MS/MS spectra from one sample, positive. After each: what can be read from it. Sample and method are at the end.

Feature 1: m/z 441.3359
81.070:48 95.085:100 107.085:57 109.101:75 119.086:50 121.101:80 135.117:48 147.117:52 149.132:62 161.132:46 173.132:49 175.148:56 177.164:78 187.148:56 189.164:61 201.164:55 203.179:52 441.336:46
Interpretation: Ion formula C29H45O3+; adduct and structure open. (p = 1.00). Observed at 5.1 min.
Fragment ions: 81.070: C6H9+ | 95.085: C7H11+ | 107.085: C8H11+ | 109.101: C8H13+ | 119.086: C9H11+ | 121.101: C9H13+ | 135.117: C10H15+ | 147.117: C11H15+ | 149.132: C11H17+ | 161.132: C12H17+ | 173.132: C13H17+ | 175.148: C13H19+ | 177.164: C13H21+ | 187.148: C14H19+ | 189.164: C14H21+ | 201.164: C15H21+ | 203.179: C15H23+ | 441.336: C29H45O3+ (precursor)

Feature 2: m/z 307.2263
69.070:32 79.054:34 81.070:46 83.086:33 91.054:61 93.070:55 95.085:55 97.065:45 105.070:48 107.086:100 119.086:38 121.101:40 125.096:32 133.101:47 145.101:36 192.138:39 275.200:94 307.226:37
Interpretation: Ion formula C19H31O3+; adduct and structure open. (p = 1.00). Observed at 5.1 min.
Fragment ions: 69.070: C5H9+ | 79.054: C6H7+ | 81.070: C6H9+ | 83.086: C6H11+ | 91.054: C7H7+ | 93.070: C7H9+ | 95.085: C7H11+ | 97.065: C6H9O+ | 105.070: C8H9+ | 107.086: C8H11+ | 119.086: C9H11+ loss of C10H20O3 | 121.101: C9H13+ loss of C10H18O3 | 125.096: C8H13O+ loss of C11H18O2 | 133.101: C10H13+ loss of C9H18O3 | 145.101: C11H13+ loss of C8H18O3 | 275.200: C18H27O2+ loss of CH4O | 307.226: C19H31O3+ (precursor)

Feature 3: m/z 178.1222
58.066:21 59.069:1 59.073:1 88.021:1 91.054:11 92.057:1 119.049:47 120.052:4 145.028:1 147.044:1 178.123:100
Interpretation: Ion formula C11H16NO+; adduct and structure open. Likely class: Benzene and substituted derivatives. (p = 1.00). Observed at 4.3 min.
Fragment ions: 58.066: C3H8N+ loss of C8H8O | 91.054: C7H7+ loss of C4H9NO | 119.049: C8H7O+ loss of C3H9N | 178.123: C11H16NO+ (precursor)
Structure candidates for C11H16NO [M]+, most likely first: 0.34 (3-formylphenyl)methyl-trimethylazanium, C[N+](C)(C)Cc1cccc(C=O)c1 | 0.27 (2-formylphenyl)methyl-trimethylazanium, C[N+](C)(C)Cc1ccccc1C=O | 0.16 trimethyl(phenacyl)azanium, C[N+](C)(C)CC(=O)c1ccccc1 | 0.04 (4-formylphenyl)methyl-trimethylazanium, C[N+](C)(C)Cc1ccc(C=O)cc1 | 0.19 something else

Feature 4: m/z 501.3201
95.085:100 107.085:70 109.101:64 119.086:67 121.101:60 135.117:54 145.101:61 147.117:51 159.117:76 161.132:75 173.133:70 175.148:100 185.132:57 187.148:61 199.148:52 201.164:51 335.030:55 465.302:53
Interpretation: Ion formula C30H45O6+; adduct and structure open. (p = 1.00). Observed at 4.8 min.
Fragment ions: 95.085: C7H11+ | 107.085: C8H11+ | 109.101: C8H13+ | 119.086: C9H11+ | 121.101: C9H13+ | 135.117: C10H15+ | 145.101: C11H13+ | 147.117: C11H15+ | 159.117: C12H15+ | 161.132: C12H17+ | 173.133: C13H17+ | 175.148: C13H19+ | 185.132: C14H17+ | 187.148: C14H19+ | 199.148: C15H19+ | 201.164: C15H21+ | 465.302: C30H41O4+ loss of 2 H2O

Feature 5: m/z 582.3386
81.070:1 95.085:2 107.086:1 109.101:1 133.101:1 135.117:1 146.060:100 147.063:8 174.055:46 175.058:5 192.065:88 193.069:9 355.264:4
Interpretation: C34H48NO7+; most likely C34H47NO7 as [M+H]+. No structure assigned. Likely class: Steroids and steroid derivatives. (p = 0.96). Observed at 4.8 min.
Fragment ions: 146.060: C9H8NO+ | 174.055: C10H8NO2+ | 192.065: C10H10NO3+ | 355.264: C24H35O2+
Structure candidates for C34H47NO7 [M+H]+, most likely first: 0.17 CC(CCC(=O)O)C1CCC2C3C(O)CC4CC(OC(=O)CC5C(=O)Nc6ccccc65)CCC4(C)C3CC(O)C12C (in silico) | 0.83 something else

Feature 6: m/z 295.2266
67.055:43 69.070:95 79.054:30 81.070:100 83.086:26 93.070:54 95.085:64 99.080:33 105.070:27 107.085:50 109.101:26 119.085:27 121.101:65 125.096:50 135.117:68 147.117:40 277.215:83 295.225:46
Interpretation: Ion formula C18H31O3+; adduct and structure open. (p = 1.00). Observed at 4.5 min.
Fragment ions: 67.055: C5H7+ | 69.070: C5H9+ | 79.054: C6H7+ | 81.070: C6H9+ | 83.086: C6H11+ | 93.070: C7H9+ | 95.085: C7H11+ | 99.080: C6H11O+ loss of C12H20O2 | 105.070: C8H9+ loss of C10H22O3 | 107.085: C8H11+ loss of C10H20O3 | 109.101: C8H13+ loss of C10H18O3 | 119.085: C9H11+ loss of C9H20O3 | 121.101: C9H13+ loss of C9H18O3 | 125.096: C8H13O+ loss of C10H18O2 | 135.117: C10H15+ loss of C8H16O3 | 147.117: C11H15+ loss of C7H16O3 | 277.215: C18H29O2+ loss of H2O | 295.225: C18H31O3+ (precursor)

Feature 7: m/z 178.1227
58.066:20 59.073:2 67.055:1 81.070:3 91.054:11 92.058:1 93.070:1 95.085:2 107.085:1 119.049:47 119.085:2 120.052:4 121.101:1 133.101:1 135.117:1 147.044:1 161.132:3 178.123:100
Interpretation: Ion formula C11H16NO+; adduct and structure open. Likely class: Benzene and substituted derivatives. (p = 1.00). Observed at 4.7 min.
Fragment ions: 58.066: C3H8N+ loss of C8H8O | 81.070: C6H9+ loss of C5H7NO | 91.054: C7H7+ loss of C4H9NO | 95.085: C7H11+ loss of C4H5NO | 119.049: C8H7O+ loss of C3H9N | 178.123: C11H16NO+ (precursor)
Structure candidates for C11H16NO [M]+, most likely first: 0.34 (3-formylphenyl)methyl-trimethylazanium, C[N+](C)(C)Cc1cccc(C=O)c1 | 0.27 (2-formylphenyl)methyl-trimethylazanium, C[N+](C)(C)Cc1ccccc1C=O | 0.16 trimethyl(phenacyl)azanium, C[N+](C)(C)CC(=O)c1ccccc1 | 0.04 (4-formylphenyl)methyl-trimethylazanium, C[N+](C)(C)Cc1ccc(C=O)cc1 | 0.19 something else

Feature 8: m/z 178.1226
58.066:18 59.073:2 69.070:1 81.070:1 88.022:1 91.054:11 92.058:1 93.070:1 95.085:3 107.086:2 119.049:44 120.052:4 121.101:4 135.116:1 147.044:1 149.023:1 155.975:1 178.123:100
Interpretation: Ion formula C11H16NO+; adduct and structure open. Likely class: Benzene and substituted derivatives. (p = 1.00). Observed at 5.1 min.
Fragment ions: 58.066: C3H8N+ loss of C8H8O | 91.054: C7H7+ loss of C4H9NO | 95.085: C7H11+ loss of C4H5NO | 107.086: C8H11+ loss of C3H5NO | 119.049: C8H7O+ loss of C3H9N | 121.101: C9H13+ loss of C2H3NO | 178.123: C11H16NO+ (precursor)
Structure candidates for C11H16NO [M]+, most likely first: 0.34 (3-formylphenyl)methyl-trimethylazanium, C[N+](C)(C)Cc1cccc(C=O)c1 | 0.27 (2-formylphenyl)methyl-trimethylazanium, C[N+](C)(C)Cc1ccccc1C=O | 0.16 trimethyl(phenacyl)azanium, C[N+](C)(C)CC(=O)c1ccccc1 | 0.04 (4-formylphenyl)methyl-trimethylazanium, C[N+](C)(C)Cc1ccc(C=O)cc1 | 0.19 something else

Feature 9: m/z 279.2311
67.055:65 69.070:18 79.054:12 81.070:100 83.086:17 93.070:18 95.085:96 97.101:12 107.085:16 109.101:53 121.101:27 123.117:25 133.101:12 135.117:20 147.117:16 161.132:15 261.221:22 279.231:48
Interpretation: Ion formula C18H31O2+; adduct and structure open. Likely class: Fatty Acyls. (p = 1.00). Observed at 4.7 min.
Fragment ions: 67.055: C5H7+ | 69.070: C5H9+ | 79.054: C6H7+ | 81.070: C6H9+ loss of C12H22O2 | 83.086: C6H11+ loss of C12H20O2 | 93.070: C7H9+ loss of C11H22O2 | 95.085: C7H11+ loss of C11H20O2 | 97.101: C7H13+ loss of C11H18O2 | 107.085: C8H11+ loss of C10H20O2 | 109.101: C8H13+ loss of C10H18O2 | 121.101: C9H13+ loss of C9H18O2 | 123.117: C9H15+ loss of C9H16O2 | 133.101: C10H13+ loss of C8H18O2 | 135.117: C10H15+ loss of C8H16O2 | 147.117: C11H15+ loss of C7H16O2 | 161.132: C12H17+ loss of C6H14O2 | 261.221: C18H29O+ loss of H2O | 279.231: C18H31O2+ (precursor)

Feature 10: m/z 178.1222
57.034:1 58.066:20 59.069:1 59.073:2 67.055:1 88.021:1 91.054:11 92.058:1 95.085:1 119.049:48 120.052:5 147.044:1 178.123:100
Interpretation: Ion formula C11H16NO+; adduct and structure open. Likely class: Benzene and substituted derivatives. (p = 1.00). Observed at 4.5 min.
Fragment ions: 58.066: C3H8N+ loss of C8H8O | 91.054: C7H7+ loss of C4H9NO | 119.049: C8H7O+ loss of C3H9N | 178.123: C11H16NO+ (precursor)
Structure candidates for C11H16NO [M]+, most likely first: 0.34 (3-formylphenyl)methyl-trimethylazanium, C[N+](C)(C)Cc1cccc(C=O)c1 | 0.27 (2-formylphenyl)methyl-trimethylazanium, C[N+](C)(C)Cc1ccccc1C=O | 0.16 trimethyl(phenacyl)azanium, C[N+](C)(C)CC(=O)c1ccccc1 | 0.04 (4-formylphenyl)methyl-trimethylazanium, C[N+](C)(C)Cc1ccc(C=O)cc1 | 0.19 something else

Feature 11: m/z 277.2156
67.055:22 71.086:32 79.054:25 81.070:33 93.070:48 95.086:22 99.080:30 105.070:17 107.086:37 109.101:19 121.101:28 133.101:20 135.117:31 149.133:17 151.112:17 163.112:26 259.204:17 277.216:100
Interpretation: Ion formula C18H29O2+; adduct and structure open. (p = 1.00). Observed at 4.8 min.
Fragment ions: 67.055: C5H7+ | 71.086: C5H11+ | 79.054: C6H7+ loss of C12H22O2 | 81.070: C6H9+ loss of C12H20O2 | 93.070: C7H9+ loss of C11H20O2 | 95.086: C7H11+ loss of C11H18O2 | 99.080: C6H11O+ loss of C12H18O | 105.070: C8H9+ loss of C10H20O2 | 107.086: C8H11+ loss of C10H18O2 | 109.101: C8H13+ loss of C10H16O2 | 121.101: C9H13+ loss of C9H16O2 | 133.101: C10H13+ loss of C8H16O2 | 135.117: C10H15+ loss of C8H14O2 | 149.133: C11H17+ loss of C7H12O2 | 151.112: C10H15O+ loss of C8H14O | 163.112: C11H15O+ loss of C7H14O | 259.204: C18H27O+ loss of H2O | 277.216: C18H29O2+ (precursor)

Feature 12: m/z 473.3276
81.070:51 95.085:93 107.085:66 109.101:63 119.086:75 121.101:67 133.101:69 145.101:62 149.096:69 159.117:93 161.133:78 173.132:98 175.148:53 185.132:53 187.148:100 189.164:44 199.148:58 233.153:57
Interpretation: C29H44O5, [M+H]+: Hecogenin acetate or an isomer (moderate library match). CC(=O)OC1CCC2(C)C(CCC3C2CC(=O)C2(C)C3CC3OC4(CCC(C)CO4)C(C)C32)C1. Compound class: Prenol lipids. Observed at 4.5 min.
Fragment ions: 107.085: C8H11+ | 109.101: C8H13+ | 119.086: C9H11+ | 121.101: C9H13+ | 133.101: C10H13+ | 145.101: C11H13+ | 159.117: C12H15+ | 161.133: C12H17+ | 173.132: C13H17+ | 175.148: C13H19+ | 185.132: C14H17+ | 187.148: C14H19+ | 199.148: C15H19+

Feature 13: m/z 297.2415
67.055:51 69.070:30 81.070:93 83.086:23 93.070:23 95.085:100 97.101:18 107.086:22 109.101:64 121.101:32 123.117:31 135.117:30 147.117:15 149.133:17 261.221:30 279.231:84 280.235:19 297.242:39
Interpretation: Ion formula C18H33O3+; adduct and structure open. (p = 1.00). Observed at 5.2 min.
Fragment ions: 67.055: C5H7+ | 69.070: C5H9+ | 81.070: C6H9+ | 83.086: C6H11+ | 93.070: C7H9+ | 95.085: C7H11+ | 97.101: C7H13+ | 107.086: C8H11+ loss of C10H22O3 | 109.101: C8H13+ loss of C10H20O3 | 121.101: C9H13+ loss of C9H20O3 | 123.117: C9H15+ loss of C9H18O3 | 135.117: C10H15+ loss of C8H18O3 | 147.117: C11H15+ loss of C7H18O3 | 149.133: C11H17+ loss of C7H16O3 | 261.221: C18H29O+ loss of 2 H2O | 279.231: C18H31O2+ loss of H2O | 297.242: C18H33O3+ (precursor)

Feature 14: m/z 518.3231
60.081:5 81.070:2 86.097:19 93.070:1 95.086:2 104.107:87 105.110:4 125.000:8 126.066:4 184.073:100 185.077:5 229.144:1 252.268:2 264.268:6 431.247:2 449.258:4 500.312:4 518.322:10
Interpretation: Level 3: LPC 18:3 | C26H48NO7P | [M+H]+. The chain is known only by its carbons and double bonds. Observed at 4.9 min.
Fragment ions: 60.081: C3H10N+ | 86.097: C5H12N+ | 104.107: C5H14NO+ | 125.000: C2H6O4P+ | 184.073: C5H15NO4P+ | 264.268: C18H34N+ | 500.312: C26H47NO6P+ loss of H2O | 518.322: C26H49NO7P+ (precursor)

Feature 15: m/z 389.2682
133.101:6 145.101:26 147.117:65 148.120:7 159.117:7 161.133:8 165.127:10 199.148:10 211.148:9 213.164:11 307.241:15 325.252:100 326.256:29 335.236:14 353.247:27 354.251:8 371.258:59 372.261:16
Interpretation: Ion formula C24H37O4+; adduct and structure open. Likely class: Steroids and steroid derivatives. (p = 1.00). Observed at 4.8 min.
Fragment ions: 133.101: C10H13+ | 145.101: C11H13+ | 147.117: C11H15+ | 159.117: C12H15+ | 161.133: C12H17+ | 165.127: C11H17O+ | 199.148: C15H19+ loss of C9H18O4 | 211.148: C16H19+ loss of C8H18O4 | 213.164: C16H21+ loss of C8H16O4 | 307.241: C23H31+ loss of CH6O4 | 325.252: C23H33O+ loss of CH2O2 + H2O | 335.236: C24H31O+ loss of 3 H2O | 353.247: C24H33O2+ loss of 2 H2O | 371.258: C24H35O3+ loss of H2O

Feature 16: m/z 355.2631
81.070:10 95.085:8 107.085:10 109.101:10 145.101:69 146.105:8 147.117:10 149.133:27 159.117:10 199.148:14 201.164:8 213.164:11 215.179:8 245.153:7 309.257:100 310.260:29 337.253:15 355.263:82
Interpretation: Ion formula C24H35O2+; adduct and structure open. Likely class: Steroids and steroid derivatives. (p = 1.00). Observed at 4.7 min.
Fragment ions: 81.070: C6H9+ | 95.085: C7H11+ | 107.085: C8H11+ | 109.101: C8H13+ | 145.101: C11H13+ | 147.117: C11H15+ | 149.133: C11H17+ | 159.117: C12H15+ loss of C12H20O2 | 199.148: C15H19+ loss of C9H16O2 | 201.164: C15H21+ loss of C9H14O2 | 213.164: C16H21+ loss of C8H14O2 | 215.179: C16H23+ loss of C8H12O2 | 245.153: C16H21O2+ loss of C8H14 | 309.257: C23H33+ loss of CH2O2 | 337.253: C24H33O+ loss of H2O | 355.263: C24H35O2+ (precursor)

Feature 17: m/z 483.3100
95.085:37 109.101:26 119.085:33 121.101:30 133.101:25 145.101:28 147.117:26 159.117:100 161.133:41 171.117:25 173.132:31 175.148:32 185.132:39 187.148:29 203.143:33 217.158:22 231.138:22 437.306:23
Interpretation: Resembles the [M+H-H2O]+ spectrum of Arjungenin (CC1(C)CCC2(C(=O)O)CCC3(C)C(=CCC4C5(C)CC(O)C(O)C(C)(CO)C5CCC43C)C2C1O, m/z 487.3418); the precursor differs by -H4. Ion formula C30H43O5+. The scaffold is a hypothesis. Observed at 4.7 min.
Fragment ions: 95.085: C7H11+ | 109.101: C8H13+ | 119.085: C9H11+ | 121.101: C9H13+ | 133.101: C10H13+ | 145.101: C11H13+ | 147.117: C11H15+ | 159.117: C12H15+ | 161.133: C12H17+ | 171.117: C13H15+ | 173.132: C13H17+ | 175.148: C13H19+ | 185.132: C14H17+ | 187.148: C14H19+ | 217.158: C15H21O+ | 231.138: C15H19O2+ | 437.306: C29H41O3+ loss of CH2O2

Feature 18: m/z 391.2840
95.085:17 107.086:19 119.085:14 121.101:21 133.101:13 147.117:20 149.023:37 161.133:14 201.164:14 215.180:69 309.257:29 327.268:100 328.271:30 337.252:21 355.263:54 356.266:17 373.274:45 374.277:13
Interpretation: [M+H]+, C24H38O4, CC(CCC(=O)O)C1CCC2C3CCC4CC(O)CCC4(C)C3CC(=O)C12C, 12-Ketolithocholic acid [level 2]. Compound class: Lipids and lipid-like molecules > Steroids and steroid derivatives. Observed at 4.4 min.
Fragment ions: 95.085: C7H11+ | 107.086: C8H11+ | 119.085: C9H11+ | 121.101: C9H13+ | 133.101: C10H13+ | 147.117: C11H15+ | 161.133: C12H17+ | 201.164: C15H21+ loss of C9H18O4 | 215.180: C16H23+ loss of C8H16O4 | 309.257: C23H33+ loss of CH6O4 | 327.268: C23H35O+ loss of CH2O2 + H2O | 337.252: C24H33O+ loss of 3 H2O | 355.263: C24H35O2+ loss of 2 H2O | 373.274: C24H37O3+ loss of H2O

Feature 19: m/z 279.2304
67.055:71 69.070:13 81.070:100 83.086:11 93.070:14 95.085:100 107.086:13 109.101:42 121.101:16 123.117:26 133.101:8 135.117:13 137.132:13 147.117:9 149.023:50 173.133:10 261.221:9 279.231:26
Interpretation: Ion formula C18H31O2+; adduct and structure open. Likely class: Fatty Acyls. (p = 1.00). Observed at 5.1 min.
Fragment ions: 67.055: C5H7+ | 69.070: C5H9+ | 81.070: C6H9+ loss of C12H22O2 | 83.086: C6H11+ loss of C12H20O2 | 93.070: C7H9+ loss of C11H22O2 | 95.085: C7H11+ loss of C11H20O2 | 107.086: C8H11+ loss of C10H20O2 | 109.101: C8H13+ loss of C10H18O2 | 121.101: C9H13+ loss of C9H18O2 | 123.117: C9H15+ loss of C9H16O2 | 133.101: C10H13+ loss of C8H18O2 | 135.117: C10H15+ loss of C8H16O2 | 137.132: C10H17+ loss of C8H14O2 | 147.117: C11H15+ loss of C7H16O2 | 261.221: C18H29O+ loss of H2O | 279.231: C18H31O2+ (precursor)

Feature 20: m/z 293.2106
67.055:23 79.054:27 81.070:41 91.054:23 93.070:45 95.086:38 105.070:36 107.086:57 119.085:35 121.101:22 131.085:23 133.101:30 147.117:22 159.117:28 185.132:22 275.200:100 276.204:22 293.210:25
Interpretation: Ion formula C18H29O3+; adduct and structure open. Likely class: Fatty Acyls. (p = 1.00). Observed at 4.6 min.
Fragment ions: 67.055: C5H7+ | 79.054: C6H7+ | 81.070: C6H9+ | 91.054: C7H7+ | 93.070: C7H9+ | 95.086: C7H11+ loss of C11H18O3 | 105.070: C8H9+ loss of C10H20O3 | 107.086: C8H11+ loss of C10H18O3 | 119.085: C9H11+ loss of C9H18O3 | 121.101: C9H13+ loss of C9H16O3 | 131.085: C10H11+ loss of C8H18O3 | 133.101: C10H13+ loss of C8H16O3 | 147.117: C11H15+ loss of C7H14O3 | 159.117: C12H15+ loss of C6H14O3 | 275.200: C18H27O2+ loss of H2O | 293.210: C18H29O3+ (precursor)

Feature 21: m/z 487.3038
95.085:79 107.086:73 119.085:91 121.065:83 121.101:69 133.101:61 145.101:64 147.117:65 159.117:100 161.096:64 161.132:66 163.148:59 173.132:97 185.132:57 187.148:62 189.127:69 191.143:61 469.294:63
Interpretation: Ion formula C29H43O6+; adduct and structure open. (p = 0.99). Observed at 4.3 min.
Fragment ions: 95.085: C7H11+ | 107.086: C8H11+ | 119.085: C9H11+ | 121.065: C8H9O+ | 121.101: C9H13+ | 133.101: C10H13+ | 145.101: C11H13+ | 147.117: C11H15+ | 159.117: C12H15+ | 161.096: C11H13O+ | 161.132: C12H17+ | 163.148: C12H19+ | 173.132: C13H17+ | 185.132: C14H17+ | 187.148: C14H19+ | 189.127: C13H17O+ | 191.143: C13H19O+ | 469.294: C29H41O5+ loss of H2O

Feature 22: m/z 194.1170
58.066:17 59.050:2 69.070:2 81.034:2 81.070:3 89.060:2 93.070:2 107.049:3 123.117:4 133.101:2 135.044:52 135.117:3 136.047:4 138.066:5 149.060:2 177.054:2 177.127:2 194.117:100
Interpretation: Ion formula C11H16NO2+; adduct and structure open. (p = 1.00). Observed at 4.6 min.
Fragment ions: 58.066: C3H8N+ loss of C8H8O2 | 59.050: C3H7O+ loss of C8H9NO | 81.070: C6H9+ loss of C5H7NO2 | 107.049: C7H7O+ loss of C4H9NO | 123.117: C9H15+ loss of C2HNO2 | 135.044: C8H7O2+ loss of C3H9N | 135.117: C10H15+ loss of CHNO2 | 194.117: C11H16NO2+ (precursor)
Structure candidates for C11H16NO2 [M]+, most likely first: 0.15 (4-carboxyphenyl)methyl-trimethylazanium, C[N+](C)(C)Cc1ccc(C(=O)O)cc1 | 0.85 something else

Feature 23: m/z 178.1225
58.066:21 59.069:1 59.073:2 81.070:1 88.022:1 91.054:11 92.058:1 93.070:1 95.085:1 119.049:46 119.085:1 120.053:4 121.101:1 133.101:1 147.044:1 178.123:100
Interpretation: Ion formula C11H16NO+; adduct and structure open. Likely class: Benzene and substituted derivatives. (p = 1.00). Observed at 4.9 min.
Fragment ions: 58.066: C3H8N+ loss of C8H8O | 91.054: C7H7+ loss of C4H9NO | 119.049: C8H7O+ loss of C3H9N | 178.123: C11H16NO+ (precursor)
Structure candidates for C11H16NO [M]+, most likely first: 0.34 (3-formylphenyl)methyl-trimethylazanium, C[N+](C)(C)Cc1cccc(C=O)c1 | 0.27 (2-formylphenyl)methyl-trimethylazanium, C[N+](C)(C)Cc1ccccc1C=O | 0.16 trimethyl(phenacyl)azanium, C[N+](C)(C)CC(=O)c1ccccc1 | 0.04 (4-formylphenyl)methyl-trimethylazanium, C[N+](C)(C)Cc1ccc(C=O)cc1 | 0.19 something else

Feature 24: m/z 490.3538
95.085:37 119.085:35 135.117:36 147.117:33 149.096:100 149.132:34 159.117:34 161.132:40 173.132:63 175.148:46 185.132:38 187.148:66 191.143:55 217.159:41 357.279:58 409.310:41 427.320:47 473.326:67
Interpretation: C29H48NO5+; most likely C29H44O5 as [M+NH4]+. No structure assigned. (p = 0.93). Observed at 4.3 min.
Fragment ions: 95.085: C7H11+ | 119.085: C9H11+ | 135.117: C10H15+ | 147.117: C11H15+ | 149.096: C10H13O+ | 149.132: C11H17+ | 159.117: C12H15+ | 161.132: C12H17+ | 173.132: C13H17+ | 175.148: C13H19+ | 185.132: C14H17+ | 187.148: C14H19+ | 191.143: C13H19O+ | 217.159: C15H21O+ | 357.279: C24H37O2+ loss of C5H11NO3 | 409.310: C28H41O2+ loss of CH7NO3 | 427.320: C28H43O3+ loss of CH5NO2 | 473.326: C29H45O5+ loss of NH3

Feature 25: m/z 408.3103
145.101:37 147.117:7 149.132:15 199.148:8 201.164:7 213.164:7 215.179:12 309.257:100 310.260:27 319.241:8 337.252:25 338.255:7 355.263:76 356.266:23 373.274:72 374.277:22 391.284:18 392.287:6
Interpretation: Formula C24H38O4, ion [M+NH4]+. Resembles 12-Ketolithocholic acid (CC(CCC(=O)O)C1CCC2C3CCC4CC(O)CCC4(C)C3CC(=O)C12C) but not peak for peak; possibly an isomer. Class: Lipids and lipid-like molecules / Steroids and steroid derivatives. Observed at 4.8 min.
Fragment ions: 145.101: C11H13+ | 147.117: C11H15+ | 149.132: C11H17+ | 199.148: C15H19+ | 201.164: C15H21+ | 213.164: C16H21+ loss of C8H21NO4 | 215.179: C16H23+ loss of C8H19NO4 | 309.257: C23H33+ loss of CH9NO4 | 337.252: C24H33O+ loss of H9NO3 | 355.263: C24H35O2+ loss of 2 H2O + NH3 | 373.274: C24H37O3+ loss of H2O + NH3 | 391.284: C24H39O4+ loss of NH3

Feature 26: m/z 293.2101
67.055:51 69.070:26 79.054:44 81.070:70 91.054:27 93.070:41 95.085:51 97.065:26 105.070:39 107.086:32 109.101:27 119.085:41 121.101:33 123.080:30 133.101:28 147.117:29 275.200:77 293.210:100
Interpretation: Ion formula C18H29O3+; adduct and structure open. Likely class: Fatty Acyls. (p = 1.00). Observed at 4.3 min.
Fragment ions: 67.055: C5H7+ | 69.070: C5H9+ | 79.054: C6H7+ | 81.070: C6H9+ | 91.054: C7H7+ | 93.070: C7H9+ | 95.085: C7H11+ loss of C11H18O3 | 97.065: C6H9O+ loss of C12H20O2 | 105.070: C8H9+ loss of C10H20O3 | 107.086: C8H11+ loss of C10H18O3 | 109.101: C8H13+ loss of C10H16O3 | 119.085: C9H11+ loss of C9H18O3 | 121.101: C9H13+ loss of C9H16O3 | 123.080: C8H11O+ loss of C10H18O2 | 133.101: C10H13+ loss of C8H16O3 | 147.117: C11H15+ loss of C7H14O3 | 275.200: C18H27O2+ loss of H2O | 293.210: C18H29O3+ (precursor)

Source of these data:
Species: Mus musculus
Mass spectrometer: Q Exactive
Study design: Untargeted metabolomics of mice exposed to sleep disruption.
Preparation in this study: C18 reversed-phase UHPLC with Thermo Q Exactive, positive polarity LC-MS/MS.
Run details: method: C18 reversed-phase UHPLC, positive mode, Q Exactive; strain: C57BL/6N; treatment: sleep disruption (group not specified)
Dataset: ONR MouseStudy
Tags: Sleep disruption
Accession: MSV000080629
